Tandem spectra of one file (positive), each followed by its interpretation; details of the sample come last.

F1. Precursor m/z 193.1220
strong (>30%): 147.117 [C11H15+ (loss of CH2O2)] 157.101 [C12H13+ (loss of 2 H2O)] 175.112 [C12H15O+ (loss of H2O)] 193.122 [precursor]
medium (5-30%): 67.055 [C5H7+ (loss of C7H10O2)] 81.070 [C6H9+ (loss of C6H8O2)] 91.054 [C7H7+ (loss of C5H10O2)] 97.065 [C6H9O+ (loss of C6H8O)] 105.070 [C8H9+ (loss of C4H8O2)] 109.065 [C7H9O+ (loss of C5H8O)] 119.085 [C9H11+ (loss of C3H6O2)] 129.070 [C10H9+ (loss of C2H8O2)] 133.101 [C10H13+ (loss of C2H4O2)] 149.096 [C10H13O+ (loss of C2H4O)]
ID: Level 3: related to the [M+H-H2O]+ ion of 5-(6-Methyl-6-hydroxyheptyl)furan-2(5H)-one, CC(C)(O)CCCCCC1C=CC(=O)O1, with -H2 (-2.0157 Da). Ion formula C12H17O2+. The formula is firmer than the structure. Observed at 328 s.

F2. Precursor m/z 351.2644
strong (>30%): 123.055 [C6H7N2O+] 351.264 [precursor]
medium (5-30%): 69.070 [C5H9+] 95.085 [C7H11+] 141.066 [C6H9N2O2+] 333.253 [C20H33N2O2+ (loss of H2O)]
weak (<5%): 67.055 [C5H7+] 81.045 [C4H5N2+] 81.070 [C6H9+] 95.060 [C5H7N2+] 109.101 [C8H13+]
ID: Best ion formula, uncertain: C20H35N2O3+. Confidence 0.71. Observed at 319 s.

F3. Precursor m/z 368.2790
strong (>30%): 85.028 [C4H5O2+] 368.279 [precursor]
medium (5-30%): 60.081 [C3H10N+] 189.164 [C14H21+ (loss of C7H17NO4)]
weak (<5%): 81.070 [C6H9+] 109.101 [C8H13+] 144.102 [C7H14NO2+]
ID: Fragments are those of a acylcarnitine. Mass fits CAR 14:2, C21H37NO4, as [M+H]+. Observed at 324 s.

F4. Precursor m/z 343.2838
strong (>30%): 81.070 [C6H9+] 95.085 [C7H11+] 109.101 [C8H13+] 261.221 279.232 [C18H31O2+ (loss of C2H8O2)]
medium (5-30%): 67.055 69.070 93.070 [C7H9+] 107.085 [C8H11+] 121.101 [C9H13+] 123.117 [C9H15+] 135.117 [C10H15+] 147.117 [C11H15+ (loss of C9H24O4)] 243.211
ID: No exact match. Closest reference: FA 18:2 ethyl ester ([M+H]+ 309.2788), shifted by +34.0055 (+H2O2). Formula C20H38O4, [M+H]+. Probably two hydroxyls across a double bond; the site is not known. The link is tentative. Observed at 323 s.

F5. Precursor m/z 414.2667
strong (>30%): 81.070 [C6H9+] 93.070 [C7H9+] 95.085 [C7H11+] 107.085 [C8H11+] 119.085 [C9H11+] 121.101 [C9H13+] 131.086 [C10H11+] 133.101 [C10H13+] 135.117 [C10H15+] 145.101 [C11H13+] 149.096 [C10H13O+] 333.188 [C20H29O2S+ (loss of C2H11NO2)] 397.240 [C22H37O4S+ (loss of NH3)] 414.269 [precursor]
ID: The ion is C22H40NO4S+. Confidence 0.94. Observed at 323 s.

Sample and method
Source given for the study: environmental samples
MS platform: Q Exactive
Method: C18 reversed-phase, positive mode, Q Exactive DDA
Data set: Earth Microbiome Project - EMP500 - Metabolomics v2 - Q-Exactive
